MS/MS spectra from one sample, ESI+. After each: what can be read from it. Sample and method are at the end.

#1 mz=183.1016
123.044 <10000> "C7H7O2+ (loss of C3H8O)"
105.034 <9995> "C7H5O+ (loss of C3H10O2)"
125.060 <9722> "C7H9O2+ (loss of C3H6O)"
95.050 <8862> "C6H7O+ (loss of C4H8O2)"
153.054 <6191> "C8H9O3+ (loss of C2H6)"
165.091 <5918> "C10H13O2+ (loss of H2O)"
95.086 <5649> "C7H11+ (loss of C3H4O3)"
123.081 <5391> "C8H11O+ (loss of C2H4O2)"
81.071 <4333>
155.070 <4253> "C8H11O3+ (loss of C2H4)"
ID: Ion C10H15O3+, likely [M+H]+ of C10H14O3; structure open. Retention 4 s.

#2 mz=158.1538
158.154 <10000> "precursor"
102.092 <3521> "C5H12NO+ (loss of C4H8)"
97.065 <870>
95.087 <681> "C7H11+ (loss of C2H9NO)"
81.071 <617>
83.087 <557>
89.061 <529>
99.045 <452>
131.050 <256>
97.102 <241> "C7H13+ (loss of C2H7NO)"
ID: Ion formula C9H20NO+; adduct and structure open. Retention 4 s.

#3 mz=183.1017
105.034 <10000> "C7H5O+ (loss of C3H10O2)"
95.050 <9717> "C6H7O+ (loss of C4H8O2)"
125.060 <8540> "C7H9O2+ (loss of C3H6O)"
123.044 <7861> "C7H7O2+ (loss of C3H8O)"
95.086 <7070> "C7H11+ (loss of C3H4O3)"
153.055 <6006> "C8H9O3+ (loss of C2H6)"
123.081 <4775> "C8H11O+ (loss of C2H4O2)"
165.091 <4661> "C10H13O2+ (loss of H2O)"
170.058 <4236>
155.070 <3972> "C8H11O3+ (loss of C2H4)"
ID: Ion C10H15O3+, likely [M+H]+ of C10H14O3; structure open. Retention 10 s.

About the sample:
Listed for the study as a whole: Homo sapiens, environmental samples
Mass spectrometer: Orbitrap (Q-Exactive)
Preparation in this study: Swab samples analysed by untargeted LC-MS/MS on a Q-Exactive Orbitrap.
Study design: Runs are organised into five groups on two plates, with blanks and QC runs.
Material: swab
